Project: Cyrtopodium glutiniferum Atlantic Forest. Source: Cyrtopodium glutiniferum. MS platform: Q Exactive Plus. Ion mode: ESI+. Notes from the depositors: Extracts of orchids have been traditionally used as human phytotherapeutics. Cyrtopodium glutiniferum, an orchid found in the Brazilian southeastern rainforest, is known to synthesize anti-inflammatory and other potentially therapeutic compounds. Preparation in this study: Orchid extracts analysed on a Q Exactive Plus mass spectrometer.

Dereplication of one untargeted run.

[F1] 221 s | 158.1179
55.9354[37]
57.0344[36]
58.0661[29]
69.0342[33]
70.0660[347] C4H8N+ (C4H8O2 lost)
71.0500[238] C4H7O+ (C4H9NO lost)
72.0452[71] C3H6NO+ (C5H10O lost)
72.0816[121] C4H10N+ (C4H6O2 lost)
81.0707[39]
82.0658[38]
84.0816[54] C5H10N+ (C3H6O2 lost)
85.0291[32]
85.0655[31]
86.0608[510] C4H8NO+ (C4H8O lost)
87.0448[30]
87.0686[586]
88.0718[29]
88.0765[154] C4H10NO+ (C4H6O lost)
95.0862[30]
96.0814[74] C6H10N+ (C2H6O2 lost)
97.0653[30]
98.0608[73] C5H8NO+ (C3H8O lost)
98.0971[999] C6H12N+ (C2H4O2 lost)
99.1002[111]
112.0762[131] C6H10NO+ (C2H6O lost)
112.1127[36]
113.0603[53] C6H9O2+ (C2H7N lost)
114.0554[33]
122.0970[76] C8H12N+ (2 H2O lost)
131.0861[36]
140.0709[78]
140.1074[395] C8H14NO+ (H2O lost)
141.0186[28]
141.1112[47]
146.9619[28]
158.1179[922] C8H16NO2+ precursor
Call: Ion C8H16NO2+, likely [M+H]+ of C8H15NO2; structure open. Confidence 0.74.

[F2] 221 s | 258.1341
70.0660[441] C4H8N+
72.0815[132] C4H10N+
75.0271[191]
84.0451[145] C4H6NO+
84.0815[112] C5H10N+
86.0606[122] C4H8NO+
87.0447[139] C4H7O2+
97.0290[106] C5H5O2+
107.0498[965] C7H7O+
111.0447[179] C6H7O2+
112.0399[111] C5H6NO2+
113.0717[182]
115.0395[688] C5H7O3+
115.0869[133]
116.0710[200] C5H10NO2+
130.0504[516] C5H8NO3+
140.1074[122] C8H14NO+
151.1231[193]
152.1075[385] C9H14NO+
153.0410[279]
153.0548[110] C8H9O3+
155.0345[157] C7H7O4+
158.0928[404]
175.1193[251]
176.0382[882]
181.0495[125] C9H9O4+ (C3H11NO lost)
182.1183[473] C10H16NO2+ (C2H4O3 lost)
194.1180[388] C11H16NO2+ (CH2O2 + H2O lost)
200.1285[155] C10H18NO3+ (C2H2O2 lost)
212.1286[999] C11H18NO3+ (CH2O2 lost)
213.1308[172]
240.0868[151]
240.1240[107] C12H18NO4+ (H2O lost)
241.0703[126]
241.1551[171]
258.1319[244] C12H20NO5+ precursor
Call: Ion C12H20NO5+, likely [M+H]+ of C12H19NO5; structure open. Confidence 0.90.
Chance of each structure for C12H19NO5 [M+H]+: 2-(cyclohexanecarbonylamino)pentanedioic acid, O=C(O)CCC(NC(=O)C1CCCCC1)C(=O)O: 12%; not listed: 88%

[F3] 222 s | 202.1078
55.0551[92] C4H7+
57.0344[84] C3H5O+
60.0817[112] C3H10N+
67.0549[43] C5H7+
69.0708[59] C5H9+
70.0660[64] C4H8N+
81.0341[44] C5H5O+
81.0708[54] C6H9+
83.0499[183] C5H7O+
86.0608[127] C4H8NO+
86.0972[123] C5H12N+
87.0448[64] C4H7O2+
95.0861[108] C7H11+
97.0291[115] C5H5O2+
99.0446[50] C5H7O2+
101.0604[286] C5H9O2+
111.0447[169] C6H7O2+ (C3H9NO2 lost)
114.0552[46] C5H8NO2+ (C4H8O2 lost)
121.0288[41] C7H5O2+ (C2H11NO2 lost)
123.0809[41] C8H11O+ (CH5NO3 lost)
125.0240[120] C6H5O3+ (C3H11NO lost)
129.0552[325] C6H9O3+ (C3H7NO lost)
138.0552[82] C7H8NO2+ (C2H8O2 lost)
138.0914[55] C8H12NO+ (CH2O2 + H2O lost)
139.0757[46] C8H11O2+ (CH5NO2 lost)
143.0343[45] C6H7O4+ (C3H9N lost)
147.0655[101] C6H11O4+ (C3H5N lost)
156.1023[452] C8H14NO2+ (CH2O2 lost)
157.1055[52]
166.0500[84]
166.0862[54] C9H12NO2+ (2 H2O lost)
167.0702[50] C9H11O3+ (H2O + NH3 lost)
184.0974[999] C9H14NO3+ (H2O lost)
184.1321[62]
185.1013[149]
202.1077[515] C9H16NO4+ precursor
Call: Ion formula C9H16NO4+; adduct and structure open. Confidence 0.99.

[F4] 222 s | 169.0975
67.0551[49] C5H7+
69.0707[10]
79.0551[14]
80.0502[21]
81.0342[12]
81.0706[33]
82.0659[43] C5H8N+ (C3H5NO2 lost)
92.0499[11]
93.0580[25]
95.0500[16]
96.0816[11]
97.0655[33]
108.0449[12]
108.0814[247] C7H10N+ (CH3NO2 lost)
109.0292[14]
109.0654[14]
109.0846[28]
110.0607[25]
111.0810[39]
123.0446[12]
124.0763[43] C7H10NO+ (CH3NO lost)
126.0919[999] C7H12NO+ (HNCO lost)
127.0395[16]
127.0953[131]
128.0711[17]
128.9513[13]
134.0607[21]
138.1030[17]
141.0547[14]
146.9618[18]
151.0868[34]
152.0710[148] C8H10NO2+ (NH3 lost)
169.0977[95] C8H13N2O2+ precursor
Call: Ion formula C8H13N2O2+; adduct and structure open. Confidence 1.00.

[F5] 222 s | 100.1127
53.0030[26]
53.0394[37] C4H5+ (C2H9N lost)
55.0187[39]
55.0552[795] C4H7+ (C2H7N lost)
56.0504[67] C3H6N+ (C3H8 lost)
56.0585[68]
57.0343[27]
57.0707[118] C4H9+ (C2H5N lost)
58.0296[9]
58.0659[26]
59.0501[135]
60.0451[9]
67.0426[9]
69.0341[10]
70.0374[9]
70.0660[8]
71.0136[13]
71.0500[16]
72.0452[124]
72.0816[190] C4H10N+ (C2H4 lost)
73.0292[43]
73.0482[9]
73.0656[42]
73.0849[9]
82.0296[13]
82.0659[134]
83.0133[16]
83.0499[601]
83.0862[255] C6H11+ (NH3 lost)
84.0532[51]
84.0895[33]
100.1127[999] C6H14N+ precursor
Call: Ion C6H14N+, likely [M+H]+ of C6H13N; structure open. Confidence 0.96.

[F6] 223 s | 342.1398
55.0187[49] C3H3O+
61.0292[67] C2H5O2+
69.0341[176] C4H5O+
70.0659[228]
73.0292[58] C3H5O2+
81.0343[116] C5H5O+
84.0450[51]
84.0814[47]
85.0291[999] C4H5O2+
86.0972[111]
87.0447[123] C4H7O2+
91.0394[150] C3H7O3+
97.0292[217] C5H5O2+
107.0493[179] C7H7O+
109.0289[68] C6H5O2+
110.0718[392]
121.0651[157] C8H9O+
127.0396[475] C6H7O3+
131.0495[119] C9H7O+
136.0387[41]
137.0599[121] C8H9O2+
145.0501[619] C6H9O4+
146.0815[45]
162.0550[124] C9H8NO2+
163.0606[994] C6H11O5+
163.1235[70]
180.0652[49]
180.1022[56] C10H14NO2+
190.0320[40]
222.0583[110]
282.1635[51]
307.0736[39]
324.1079[65]
324.1442[136]
325.0804[47]
325.1130[131]
Call: Ion formula C12H24NO10+; adduct and structure open. Confidence 0.99.

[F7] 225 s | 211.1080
68.0503[213] C4H6N+
70.0659[999] C4H8N+
80.0502[153] C5H6N+
81.0343[108] C5H5O+
86.0607[111] C4H8NO+
87.0448[111] C4H7O2+
91.0549[151] C7H7+
94.0657[125] C6H8N+
98.0607[579] C5H8NO+
110.0607[111] C6H8NO+
111.0445[101] C6H7O2+
116.0712[677] C5H10NO2+ (C5H5NO lost)
120.0813[880] C8H10N+ (C2H5NO3 lost)
121.0848[102]
123.0446[226] C7H7O2+ (C3H8N2O lost)
124.0762[197] C7H10NO+ (C3H5NO2 lost)
126.0553[161] C6H8NO2+ (C4H7NO lost)
128.0711[129] C6H10NO2+ (C4H5NO lost)
134.0604[105] C8H8NO+ (C2H7NO2 lost)
137.0602[250] C8H9O2+ (C2H6N2O lost)
138.0917[239] C8H12NO+ (C2H3NO2 lost)
147.0920[859] C9H11N2+ (CH2O2 + H2O lost)
148.0762[364] C9H10NO+ (CH5NO2 lost)
148.0952[139]
152.0710[559] C8H10NO2+ (C2H5NO lost)
152.1071[103] C9H14NO+ (CHNO2 lost)
165.1020[172]
166.0867[376] C9H12NO2+ (CH3NO lost)
168.1021[107] C9H14NO2+ (HNCO lost)
170.0816[215] C8H12NO3+ (C2H3N lost)
176.0707[123] C10H10NO2+ (H2O + NH3 lost)
183.1132[166] C9H15N2O2+ (CO lost)
193.0979[155] C10H13N2O2+ (H2O lost)
194.0816[736] C10H12NO3+ (NH3 lost)
194.1169[100]
211.1089[370] C10H15N2O3+ precursor
Call: Ion C10H15N2O3+, likely [M+H]+ of C10H14N2O3; structure open. Likely class: Carboxylic acids and derivatives. Confidence 0.88.

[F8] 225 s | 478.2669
70.0659[999] C4H8N+
71.0692[19]
72.0816[47] C4H10N+
74.0604[11]
84.0449[26]
84.0814[12]
98.0607[171] C5H8NO+
100.1126[21]
104.0530[21]
107.0495[87] C7H7O+
108.0528[16]
116.0712[135] C5H10NO2+
126.0553[185] C6H8NO2+
129.1030[18]
130.0503[18]
138.0555[16]
141.1027[345] C7H13N2O+
142.1063[18]
147.0764[41] C5H11N2O3+
167.1191[29]
169.0975[208] C8H13N2O2+
173.1276[11]
195.1130[135] C10H15N2O2+
212.8600[11]
213.1238[507] C10H17N2O3+
214.1266[46]
237.0108[11]
266.1511[101] C13H20N3O3+
278.1168[25]
310.1768[630] C15H24N3O4+
311.1790[110]
317.1174[13]
363.2060[15]
407.2282[84]
460.2179[11]
478.2695[481] C23H36N5O6+ precursor
Call: Ion C23H36N5O6+, likely [M+H]+ of C23H35N5O6; structure open. Likely class: Polypeptides. Confidence 0.99.
Chance of each structure for C23H35N5O6 [M+H]+: CC(N)C(=O)N1CCCC1C(=O)N1CCCC1C(=O)N1CCCC1C(=O)N1CCCC1C(=O)O: 52%; not listed: 48%

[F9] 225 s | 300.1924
70.0660[991] C4H8N+
72.0815[96] C4H10N+
81.0341[87] C5H5O+
84.0815[91] C5H10N+
86.0609[41] C4H8NO+
86.0972[286] C5H12N+
89.0604[49]
96.0817[160] C6H10N+
97.0288[51] C5H5O2+
105.0704[106] C8H9+
107.0500[184] C7H7O+
108.0815[153] C7H10N+
109.0286[47] C6H5O2+
111.0443[91] C6H7O2+
112.0513[170] C4H6N3O+
116.0710[41] C5H10NO2+
121.0652[130] C8H9O+
122.0602[74] C7H8NO+
127.0394[106] C6H7O3+
137.0602[42] C8H9O2+
139.0865[41] C7H11N2O+
143.0818[47] C6H11N2O2+
167.0707[183] C9H11O3+
174.0920[102] C11H12NO+
174.1131[54] C8H16NO3+
187.1083[999] C8H15N2O3+
188.1116[53]
211.1446[110] C11H19N2O2+ (C3H7NO2 lost)
223.1087[44] C11H15N2O3+ (C3H11NO lost)
230.0823[49]
236.0926[41]
240.1224[186]
247.1078[51]
282.1339[89]
283.1337[199]
283.1678[41]
Call: Ion C14H26N3O4+, likely [M+H]+ of C14H25N3O4; structure open. Confidence 0.96.

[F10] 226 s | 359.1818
61.0291[49] C2H5O2+
69.0341[138] C4H5O+
70.0659[263] C4H8N+
72.0815[126] C4H10N+
81.0341[51] C5H5O+
84.0817[359] C5H10N+
85.0292[648] C4H5O2+
86.0971[201] C5H12N+
91.0397[83] C3H7O3+
97.0290[100] C5H5O2+
107.0499[151] C7H7O+
116.0711[98] C5H10NO2+
127.0395[308] C6H7O3+
129.1027[45] C6H13N2O+
134.0970[999] C9H12N+
135.1001[52]
137.0603[153] C8H9O2+
145.0501[377] C6H9O4+
150.0914[47] C9H12NO+
154.0864[46] C8H12NO2+
158.0931[44]
162.0918[111] C10H12NO+
163.0607[951] C6H11O5+
175.1194[45]
191.1182[563] C11H15N2O+
197.0926[85] C9H13N2O3+
209.1286[93] C11H17N2O2+
213.1609[49] C11H21N2O2+
275.1398[92] C15H19N2O3+ (CH8O4 lost)
305.1517[76] C16H21N2O4+ (3 H2O lost)
315.1059[141]
316.1983[90]
323.1597[108]
325.1143[114]
341.1729[219] C16H25N2O6+ (H2O lost)
359.1815[727] C16H27N2O7+ precursor
Call: Ion C16H27N2O7+, likely [M+H]+ of C16H26N2O7; structure open. Confidence 0.86.

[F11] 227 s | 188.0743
81.0343[32]
85.0290[11]
99.0270[53] C5H7S+ (C3H7NO2 lost)
106.0657[11]
107.0738[32]
139.0454[75]
140.0534[137] C7H10NS+ (CH4O2 lost)
141.0570[15]
152.0534[63] C8H10NS+ (2 H2O lost)
153.0559[12]
170.0639[999] C8H12NOS+ (H2O lost)
171.0672[151]
188.0752[111] C8H14NO2S+ precursor
Call: Ion formula C8H14NO2S+; adduct and structure open. Likely class: Azoles. Confidence 1.00.

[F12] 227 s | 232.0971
60.0454[79] C2H6NO+
69.0341[45] C4H5O+
71.0497[35]
74.0609[182] C3H8NO+
81.0343[65] C5H5O+
84.0451[72] C4H6NO+
84.0812[30]
85.0292[120] C4H5O2+
86.0972[217]
87.1004[136]
91.0545[42] C7H7+
96.0451[58] C5H6NO+
97.0292[63] C5H5O2+
107.0499[96] C7H7O+
109.0288[33]
114.0374[33]
119.0493[75] C8H7O+
120.0450[89] C7H6NO+
127.0391[43] C6H7O3+
127.0504[32]
130.0324[45]
132.1026[47]
137.0604[55] C8H9O2+ (C5H5NO lost)
145.0645[46]
168.1020[39]
169.0644[62]
173.0708[49]
174.1284[48]
186.0918[280] C12H12NO+ (CH2O2 lost)
187.0857[62]
196.0763[175] C13H10NO+ (2 H2O lost)
199.0633[108] C12H9NO2+•
214.0869[999] C13H12NO2+ (H2O lost)
214.1428[49]
215.0868[189]
232.0969[598] C13H14NO3+ precursor
Call: Ion C13H14NO3+, likely [M+H]+ of C13H13NO3; structure open. Confidence 0.70.

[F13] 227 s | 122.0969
67.0551[26]
79.0550[32]
81.0706[61] C6H9+ (C2H3N lost)
95.0500[26]
95.0863[17]
103.0549[19]
105.0705[999] C8H9+ (NH3 lost)
106.0738[149]
122.0970[25] C8H12N+ precursor
Call: Ion formula C8H12N+; adduct and structure open. Likely class: Benzene and substituted derivatives. Confidence 1.00.

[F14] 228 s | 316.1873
69.0341[57] C4H5O+
70.0660[999] C4H8N+
71.0691[28]
72.0815[38]
73.0655[46] C4H9O+
81.0343[34]
84.0816[190] C5H10N+
85.0290[55] C4H5O2+
86.0607[55] C4H8NO+
86.0972[221] C5H12N+
95.0610[31]
101.0602[110] C5H9O2+
107.0498[114] C7H7O+
116.0710[90] C5H10NO2+
121.0651[33]
126.0917[51] C7H12NO+
137.0602[513] C8H9O2+
138.0638[39]
152.0707[34]
154.0870[36]
155.0704[28]
155.1077[28]
167.0712[50] C9H11O3+
177.0664[44]
183.1498[100] C10H19N2O+
185.0913[27]
190.0870[29]
192.0776[162]
203.1033[597] C8H15N2O4+
204.1056[29]
211.1066[28]
211.1452[165] C11H19N2O2+
245.0659[28]
271.1201[110]
298.1236[33]
316.1880[351] C14H26N3O5+ precursor
Call: Ion C14H26N3O5+, likely [M+H]+ of C14H25N3O5; structure open. Confidence 0.99.

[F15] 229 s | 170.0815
55.0551[67] C4H7+
72.0452[591] C3H6NO+ (C5H6O2 lost)
79.0550[154] C6H7+ (C2H5NO3 lost)
81.0706[170] C6H9+ (C2H3NO3 lost)
83.0499[74] C5H7O+ (C3H5NO2 lost)
83.0863[204] C6H11+ (C2HNO3 lost)
89.0717[736]
96.0815[184] C6H10N+ (C2H2O3 lost)
97.0654[39] C6H9O+ (C2H3NO2 lost)
99.0271[45]
106.0656[63] C7H8N+ (CH2O2 + H2O lost)
107.0500[62] C7H7O+ (CH5NO2 lost)
107.0734[38]
109.0651[45] C7H9O+ (CH3NO2 lost)
110.0607[819] C6H8NO+ (C2H4O2 lost)
111.0447[140] C6H7O2+ (C2H5NO lost)
111.0561[43]
111.0640[72]
111.0810[97] C7H11O+ (CHNO2 lost)
112.0844[47]
124.0762[851] C7H10NO+ (CH2O2 lost)
125.0605[94] C7H9O2+ (CH3NO lost)
125.0796[99]
125.0969[57]
127.0955[118]
128.0712[38] C6H10NO2+ (C2H2O lost)
134.0606[110] C8H8NO+ (2 H2O lost)
139.0393[140] C7H7O3+ (CH5N lost)
139.0471[44]
140.0537[71]
146.9617[46]
152.0711[510] C8H10NO2+ (H2O lost)
153.0561[58] C8H9O3+ (NH3 lost)
153.0749[46]
153.0911[64]
170.0816[999] C8H12NO3+ precursor
Call: Ion formula C8H12NO3+; adduct and structure open. Confidence 0.99.

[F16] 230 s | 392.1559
57.0707[27]
61.0292[30]
69.0343[159] C4H5O+
70.0658[59]
71.0863[130] C5H11+
81.0342[117] C5H5O+
85.0292[820] C4H5O2+
87.0448[37]
91.0396[59] C3H7O3+
97.0291[244] C5H5O2+
98.0970[85]
99.0445[65] C5H7O2+
107.0497[218] C7H7O+
109.0287[88] C6H5O2+
111.0445[30]
121.0652[76] C8H9O+
123.0443[60] C7H7O2+
125.0602[56] C7H9O2+
127.0397[194] C6H7O3+
135.0445[157] C8H7O2+
137.0604[138] C8H9O2+
145.0498[176] C6H9O4+
149.0237[684] C8H5O3+
149.0601[357] C9H9O2+
150.0270[368]
153.0550[435] C8H9O3+
167.0343[76] C8H7O4+
167.0708[999] C9H11O3+
168.0735[95]
180.0863[113]
195.0657[566] C10H11O4+
196.0684[66]
213.0762[866] C10H13O5+
214.0795[78]
230.1032[115] C10H16NO5+
230.1395[34]
Call: Ion formula C16H26NO10+; adduct and structure open. Confidence 1.00.

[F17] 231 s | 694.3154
72.0817[143] C4H10N+
81.0342[25]
82.0656[107] C5H8N+
84.0451[223] C4H6NO+
84.0813[29]
96.0449[38]
98.0608[38]
102.0557[25]
126.0556[257] C6H8NO2+
127.0400[23]
128.0711[999] C6H10NO2+
129.0743[92]
130.0496[24]
138.0553[512] C7H8NO2+
139.0586[20]
144.0657[80] C6H10NO3+
144.1023[257] C7H14NO2+
145.0971[23]
168.0658[89]
173.0926[234] C7H13N2O3+
174.0762[39]
186.0769[64]
191.1032[599] C7H15N2O4+
192.1067[62]
193.0971[25]
239.1031[20]
257.1129[98]
302.1335[24]
320.1454[301]
321.1494[22]
491.2357[518]
492.2384[116]
660.0360[21]
676.3069[308] C38H44F2N3O4S+ (H2O lost)
677.3057[92]
694.3174[310] C38H46F2N3O5S+ precursor
Call: Formula only (level 4): C38H45F2N3O5S, [M+H]+.

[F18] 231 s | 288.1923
57.0707[34]
70.0660[71] C4H8N+
72.0816[999] C4H10N+
73.0848[61]
81.0341[59] C5H5O+
84.0449[24]
85.0290[59] C4H5O2+
86.0972[883] C5H12N+
87.1005[59]
105.0707[145] C8H9+
107.0498[266] C7H7O+
108.0533[126]
110.0607[82] C6H8NO+
112.0762[71] C6H10NO+
123.0448[249] C7H7O2+
125.0712[117] C6H9N2O+
126.0556[61] C6H8NO2+
127.0397[105] C6H7O3+
127.0870[29]
137.0599[29]
151.0869[173] C8H11N2O+
166.0865[190]
169.0504[35]
169.0977[143] C8H13N2O2+
181.0324[32]
185.1653[457] C10H21N2O+
186.1691[75]
189.1237[225] C8H17N2O3+ (C5H9NO lost)
197.0808[25]
209.1289[24]
213.1602[391] C11H21N2O2+ (C2H5NO2 lost)
214.1641[74]
253.1567[148] C13H21N2O3+ (H2O + NH3 lost)
270.0965[27]
271.1670[72] C13H23N2O4+ (NH3 lost)
288.1928[64] C13H26N3O4+ precursor
Call: Ion C13H26N3O4+, likely [M+H]+ of C13H25N3O4; structure open. Confidence 1.00.
Chance of each structure for C13H25N3O4 [M+H]+: Val-Ile-Gly, CCC(C)C(NC(=O)C(N)C(C)C)C(=O)NCC(=O)O: 6%; Val-Leu-Gly, CC(C)CC(NC(=O)C(N)C(C)C)C(=O)NCC(=O)O: 5%; not listed: 89%
